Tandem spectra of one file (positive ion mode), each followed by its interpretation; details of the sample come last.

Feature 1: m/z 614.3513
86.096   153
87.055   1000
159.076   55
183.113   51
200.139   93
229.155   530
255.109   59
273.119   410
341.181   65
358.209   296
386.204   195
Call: Likely formula C27H47N7O9 ([M+H]+, ion C27H48N7O9+). Class: Polypeptides. Retention time: 2.4 min.
Peak assignments: 86.096 = C5H12N+ | 87.055 = C3H7N2O+ | 159.076 = C6H11N2O3+ | 183.113 = C9H15N2O2+ | 200.139 = C9H18N3O2+ | 229.155 = C11H21N2O3+ | 386.204 = C16H28N5O6+

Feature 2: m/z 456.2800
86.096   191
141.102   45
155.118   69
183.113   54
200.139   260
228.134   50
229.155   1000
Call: Composition C21H38N5O6+; not identified further. Class: Polypeptides. Retention time: 2.4 min.
Peak assignments: 86.096 = C5H12N+ | 141.102 = C7H13N2O+ | 155.118 = C8H15N2O+ | 183.113 = C9H15N2O2+ | 200.139 = C9H18N3O2+ | 228.134 = C10H18N3O3+ | 229.155 = C11H21N2O3+

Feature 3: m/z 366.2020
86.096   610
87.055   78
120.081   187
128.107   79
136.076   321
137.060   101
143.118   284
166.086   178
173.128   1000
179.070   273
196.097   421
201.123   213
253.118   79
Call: Likely formula C18H27N3O5 ([M+H]+, ion C18H28N3O5+). Retention time: 2.5 min.
Peak assignments: 86.096 = C5H12N+ | 87.055 = C3H7N2O+ | 120.081 = C8H10N+ | 128.107 = C7H14NO+ | 136.076 = C8H10NO+ | 137.060 = C8H9O2+ | 143.118 = C7H15N2O+ | 166.086 = C9H12NO2+ | 173.128 = C8H17N2O2+ (C10H11NO3 lost) | 179.070 = C10H11O3+ (C8H17N3O2 lost) | 196.097 = C10H14NO3+ (C8H14N2O2 lost) | 201.123 = C9H17N2O3+ (C9H11NO2 lost) | 253.118 = C12H17N2O4+ (C6H11NO lost)

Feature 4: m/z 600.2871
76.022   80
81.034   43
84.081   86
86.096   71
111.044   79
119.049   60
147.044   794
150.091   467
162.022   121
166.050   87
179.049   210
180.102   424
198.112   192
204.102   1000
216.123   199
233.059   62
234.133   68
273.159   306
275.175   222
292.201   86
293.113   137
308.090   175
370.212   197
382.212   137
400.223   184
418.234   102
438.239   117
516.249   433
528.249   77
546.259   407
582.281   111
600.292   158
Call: Likely formula C31H41N3O9 ([M+H]+, ion C31H42N3O9+). Retention time: 2.5 min.
Structure candidates for C31H41N3O9 [M+H]+, most likely first: 14% O=C(C=Cc1ccc(O)cc1)NCCCN(CCCCNCC(=O)C(O)C(O)C(O)CO)C(=O)C=Cc1ccc(O)cc1 (in silico) | 86% not listed
Peak assignments: 81.034 = C5H5O+ | 84.081 = C5H10N+ | 86.096 = C5H12N+ | 111.044 = C6H7O2+ | 119.049 = C8H7O+ | 147.044 = C9H7O2+ | 150.091 = C9H12NO+ | 166.050 = C8H8NO3+ | 179.049 = C13H7O+ | 180.102 = C10H14NO2+ | 198.112 = C10H16NO3+ | 204.102 = C12H14NO2+ | 216.123 = C10H18NO4+ | 233.059 = C16H9O2+ | 234.133 = C10H20NO5+ | 273.159 = C16H21N2O2+ | 275.175 = C16H23N2O2+ | 292.201 = C16H26N3O2+ | 293.113 = C14H17N2O5+ | 308.090 = C18H14NO4+ | 370.212 = C21H28N3O3+ | 382.212 = C22H28N3O3+ | 400.223 = C22H30N3O4+ | 418.234 = C22H32N3O5+ (C9H10O4 lost) | 438.239 = C25H32N3O4+ (C6H10O5 lost) | 516.249 = C30H34N3O5+ (CH8O4 lost) | 528.249 = C31H34N3O5+ (H8O4 lost) | 546.259 = C31H36N3O6+ (3 H2O lost) | 582.281 = C31H40N3O8+ (H2O lost) | 600.292 = C31H42N3O9+ precursor

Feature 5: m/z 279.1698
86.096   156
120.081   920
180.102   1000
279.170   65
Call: Likely formula C15H22N2O3 ([M+H]+, ion C15H23N2O3+). Class: Carboxylic acids and derivatives. Retention time: 2.5 min.
Structure candidates for C15H22N2O3 [M+H]+, most likely first: 19% COC(=O)C(Cc1ccccc1)NC(=O)C(N)C(C)C | 81% not listed
Peak assignments: 86.096 = C5H12N+ (C10H11NO3 lost) | 120.081 = C8H10N+ (C7H13NO3 lost) | 180.102 = C10H14NO2+ (C5H9NO lost) | 279.170 = C15H23N2O3+ precursor

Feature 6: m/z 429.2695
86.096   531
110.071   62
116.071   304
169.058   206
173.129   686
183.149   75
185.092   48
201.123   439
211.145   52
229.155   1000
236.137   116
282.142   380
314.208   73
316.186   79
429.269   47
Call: Likely formula C20H36N4O6 ([M+H]+, ion C20H37N4O6+). Retention time: 2.5 min.
Peak assignments: 86.096 = C5H12N+ | 110.071 = C5H8N3+ | 116.071 = C5H10NO2+ | 173.129 = C8H17N2O2+ | 183.149 = C10H19N2O+ | 185.092 = C8H13N2O3+ | 201.123 = C9H17N2O3+ | 211.145 = C11H19N2O2+ | 229.155 = C11H21N2O3+ | 314.208 = C15H28N3O4+ (C5H9NO2 lost) | 316.186 = C14H26N3O5+ (C6H11NO lost) | 429.269 = C20H37N4O6+ precursor

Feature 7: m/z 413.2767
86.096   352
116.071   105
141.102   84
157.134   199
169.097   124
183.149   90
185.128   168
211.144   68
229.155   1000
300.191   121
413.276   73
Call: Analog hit: diprotin A | CCC(C)C(N)C(=O)N1CCCC1C(=O)NC(C(=O)O)C(C)CC | [M+H]+ | delta +71.0371 | +C3H5NO. Ion C20H37N4O5+, neutral C20H36N4O5. The formula is firmer than the structure. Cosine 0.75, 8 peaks. Retention time: 2.5 min.
Peak assignments: 86.096 = C5H12N+ | 116.071 = C5H10NO2+ | 141.102 = C7H13N2O+ | 157.134 = C8H17N2O+ | 169.097 = C8H13N2O2+ | 183.149 = C10H19N2O+ | 211.144 = C11H19N2O2+ | 229.155 = C11H21N2O3+ (C9H16N2O2 lost) | 300.191 = C14H26N3O4+ (C6H11NO lost) | 413.276 = C20H37N4O5+ precursor

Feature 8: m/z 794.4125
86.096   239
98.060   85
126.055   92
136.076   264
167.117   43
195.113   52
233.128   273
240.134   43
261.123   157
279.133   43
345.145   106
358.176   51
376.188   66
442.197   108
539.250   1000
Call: Likely formula C40H55N7O10 ([M+H]+, ion C40H56N7O10+). Class: Polypeptides. Retention time: 2.6 min.
Peak assignments: 86.096 = C5H12N+ | 98.060 = C5H8NO+ | 126.055 = C6H8NO2+ | 136.076 = C8H10NO+ | 167.117 = C9H15N2O+ | 195.113 = C10H15N2O2+ | 233.128 = C13H17N2O2+ | 240.134 = C11H18N3O3+ | 261.123 = C14H17N2O3+ | 279.133 = C14H19N2O4+ | 539.250 = C28H35N4O7+

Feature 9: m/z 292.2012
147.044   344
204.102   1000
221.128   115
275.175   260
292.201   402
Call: Composition C16H26N3O2+; not identified further. May be an in-source fragment. Retention time: 2.6 min.
Peak assignments: 147.044 = C9H7O2+ (C7H19N3 lost) | 204.102 = C12H14NO2+ (C4H12N2 lost) | 221.128 = C12H17N2O2+ (C4H9N lost) | 275.175 = C16H23N2O2+ (NH3 lost) | 292.201 = C16H26N3O2+ precursor

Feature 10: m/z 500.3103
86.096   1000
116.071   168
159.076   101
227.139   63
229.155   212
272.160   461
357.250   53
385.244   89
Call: Likely formula C23H41N5O7 ([M+H]+, ion C23H42N5O7+). Retention time: 2.6 min.
Peak assignments: 86.096 = C5H12N+ | 116.071 = C5H10NO2+ | 159.076 = C6H11N2O3+ | 227.139 = C11H19N2O3+ | 229.155 = C11H21N2O3+ | 272.160 = C12H22N3O4+ | 357.250 = C17H33N4O4+ (C6H9NO3 lost) | 385.244 = C18H33N4O5+ (C5H9NO2 lost)

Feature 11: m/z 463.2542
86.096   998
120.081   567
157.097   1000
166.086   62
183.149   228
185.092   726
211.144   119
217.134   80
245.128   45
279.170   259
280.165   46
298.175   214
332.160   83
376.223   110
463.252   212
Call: Likely formula C23H34N4O6 ([M+H]+, ion C23H35N4O6+). Class: Polypeptides. Retention time: 2.6 min.
Structure candidates for C23H34N4O6 [M+H]+, most likely first: 16% CC(C)CC(NC(=O)C1CCCN1C(=O)C(N)CO)C(=O)NC(Cc1ccccc1)C(=O)O (in silico) | 84% not listed
Peak assignments: 86.096 = C5H12N+ | 120.081 = C8H10N+ | 157.097 = C7H13N2O2+ | 166.086 = C9H12NO2+ | 183.149 = C10H19N2O+ | 185.092 = C8H13N2O3+ | 211.144 = C11H19N2O2+ | 217.134 = C13H17N2O+ | 245.128 = C14H17N2O2+ | 279.170 = C15H23N2O3+ (C8H12N2O3 lost) | 280.165 = C14H22N3O3+ (C9H13NO3 lost) | 298.175 = C14H24N3O4+ (C9H11NO2 lost) | 332.160 = C17H22N3O4+ (C6H13NO2 lost) | 376.223 = C20H30N3O4+ (C3H5NO2 lost) | 463.252 = C23H35N4O6+ precursor

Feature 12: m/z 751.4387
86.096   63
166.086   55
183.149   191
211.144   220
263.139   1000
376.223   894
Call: Composition C40H59N6O8+; not identified further. Retention time: 2.6 min.
Peak assignments: 86.096 = C5H12N+ | 166.086 = C9H12NO2+ | 183.149 = C10H19N2O+ | 211.144 = C11H19N2O2+ | 263.139 = C14H19N2O3+ | 376.223 = C20H30N3O4+

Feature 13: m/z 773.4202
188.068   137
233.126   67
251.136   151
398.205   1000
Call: Composition C40H58N6NaO8+; not identified further. Retention time: 2.7 min.
Peak assignments: 188.068 = C9H11NNaO2+ | 233.126 = C11H18N2NaO2+

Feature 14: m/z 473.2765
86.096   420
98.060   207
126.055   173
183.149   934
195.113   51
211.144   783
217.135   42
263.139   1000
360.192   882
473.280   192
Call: Likely formula C25H36N4O5 ([M+H]+, ion C25H37N4O5+). Class: Polypeptides. Retention time: 2.7 min.
Structure candidates for C25H36N4O5 [M+H]+, most likely first: 10% CCC(C)C(N)C(=O)N1CCCC1C(=O)N1CCCC1C(=O)NC(Cc1ccccc1)C(=O)O (in silico) | 8% CC(C)CC(N)C(=O)N1CCCC1C(=O)N1CCCC1C(=O)NC(Cc1ccccc1)C(=O)O (in silico) | 82% not listed
Peak assignments: 86.096 = C5H12N+ | 98.060 = C5H8NO+ | 126.055 = C6H8NO2+ | 183.149 = C10H19N2O+ | 195.113 = C10H15N2O2+ | 211.144 = C11H19N2O2+ | 263.139 = C14H19N2O3+ | 360.192 = C19H26N3O4+ (C6H11NO lost) | 473.280 = C25H37N4O5+ precursor

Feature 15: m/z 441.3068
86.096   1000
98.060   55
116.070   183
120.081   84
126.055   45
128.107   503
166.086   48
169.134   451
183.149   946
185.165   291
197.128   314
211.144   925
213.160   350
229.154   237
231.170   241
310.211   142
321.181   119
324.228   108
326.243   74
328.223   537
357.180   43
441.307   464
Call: Likely formula C22H40N4O5 ([M+H]+, ion C22H41N4O5+). Retention time: 2.7 min.
Peak assignments: 86.096 = C5H12N+ | 98.060 = C5H8NO+ | 116.070 = C5H10NO2+ | 120.081 = C8H10N+ | 126.055 = C6H8NO2+ | 128.107 = C7H14NO+ | 166.086 = C9H12NO2+ | 169.134 = C9H17N2O+ | 183.149 = C10H19N2O+ | 185.165 = C10H21N2O+ | 197.128 = C10H17N2O2+ | 211.144 = C11H19N2O2+ | 213.160 = C11H21N2O2+ | 229.154 = C11H21N2O3+ | 231.170 = C11H23N2O3+ | 310.211 = C16H28N3O3+ (C6H13NO2 lost) | 324.228 = C17H30N3O3+ (C5H11NO2 lost) | 326.243 = C17H32N3O3+ (C5H9NO2 lost) | 328.223 = C16H30N3O4+ (C6H11NO lost) | 441.307 = C22H41N4O5+ precursor

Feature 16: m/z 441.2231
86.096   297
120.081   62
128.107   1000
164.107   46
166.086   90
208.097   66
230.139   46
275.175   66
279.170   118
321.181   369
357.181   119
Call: Likely formula C21H32N2O8 ([M+H]+, ion C21H33N2O8+). Class: Carboxylic acids and derivatives. Retention time: 2.7 min.
Structure candidates for C21H32N2O8 [M+H]+, most likely first: 11% CC(C)CC(NC1OC(CO)C(O)C(O)C1O)C(=O)NC(Cc1ccccc1)C(=O)O (in silico) | 89% not listed
Peak assignments: 86.096 = C5H12N+ | 120.081 = C8H10N+ | 128.107 = C7H14NO+ | 164.107 = C10H14NO+ | 166.086 = C9H12NO2+ | 208.097 = C11H14NO3+ | 230.139 = C11H20NO4+ | 275.175 = C16H23N2O2+ (C5H10O6 lost) | 279.170 = C15H23N2O3+ (C6H10O5 lost) | 321.181 = C17H25N2O4+ (C4H8O4 lost) | 357.181 = C20H25N2O4+ (CH8O4 lost)

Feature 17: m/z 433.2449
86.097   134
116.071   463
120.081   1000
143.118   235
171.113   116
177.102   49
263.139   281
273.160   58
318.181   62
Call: Likely formula C22H32N4O5 ([M+H]+, ion C22H33N4O5+). Retention time: 2.7 min.
Structure candidates for C22H32N4O5 [M+H]+, most likely first: 9% CC(C)CC(NC(=O)CN)C(=O)NC(Cc1ccccc1)C(=O)N1CCCC1C(=O)O (in silico) | 5% CCC(C)C(NC(=O)CN)C(=O)NC(Cc1ccccc1)C(=O)N1CCCC1C(=O)O (in silico) | 86% not listed
Peak assignments: 86.097 = C5H12N+ | 116.071 = C5H10NO2+ | 120.081 = C8H10N+ | 143.118 = C7H15N2O+ | 171.113 = C8H15N2O2+ | 177.102 = C10H13N2O+ | 263.139 = C14H19N2O3+ (C8H14N2O2 lost) | 273.160 = C16H21N2O2+ (C6H12N2O3 lost) | 318.181 = C17H24N3O3+ (C5H9NO2 lost)

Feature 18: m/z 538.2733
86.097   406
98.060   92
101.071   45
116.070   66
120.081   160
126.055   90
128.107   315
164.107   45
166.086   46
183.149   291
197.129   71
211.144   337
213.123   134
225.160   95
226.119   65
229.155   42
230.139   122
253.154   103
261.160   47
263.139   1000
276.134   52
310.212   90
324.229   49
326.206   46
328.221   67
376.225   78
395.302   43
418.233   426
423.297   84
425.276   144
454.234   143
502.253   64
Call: Likely formula C26H39N3O9 ([M+H]+, ion C26H40N3O9+). Class: Carboxylic acids and derivatives. Retention time: 2.7 min.
Peak assignments: 86.097 = C5H12N+ | 98.060 = C5H8NO+ | 101.071 = C4H9N2O+ | 116.070 = C5H10NO2+ | 120.081 = C8H10N+ | 126.055 = C6H8NO2+ | 128.107 = C7H14NO+ | 164.107 = C10H14NO+ | 166.086 = C9H12NO2+ | 183.149 = C10H19N2O+ | 197.129 = C10H17N2O2+ | 211.144 = C11H19N2O2+ | 213.123 = C10H17N2O3+ | 225.160 = C12H21N2O2+ | 226.119 = C10H16N3O3+ | 229.155 = C11H21N2O3+ | 230.139 = C11H20NO4+ | 253.154 = C13H21N2O3+ | 261.160 = C15H21N2O2+ | 263.139 = C14H19N2O3+ | 276.134 = C14H18N3O3+ | 310.212 = C16H28N3O3+ | 324.229 = C17H30N3O3+ | 326.206 = C16H28N3O4+ | 328.221 = C16H30N3O4+ | 418.233 = C22H32N3O5+ (C4H8O4 lost) | 425.276 = C23H39NO6+• | 454.234 = C25H32N3O5+ (CH8O4 lost) | 502.253 = C26H36N3O7+ (2 H2O lost)

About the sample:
Organism or sample type: Zea mays
Mass spectrometer: Q-Exactive
Preparation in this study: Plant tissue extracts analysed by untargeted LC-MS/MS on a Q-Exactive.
Treatment: uninoculated control
Material: seed
Time: time point T1
Study: Corn Time Laps II
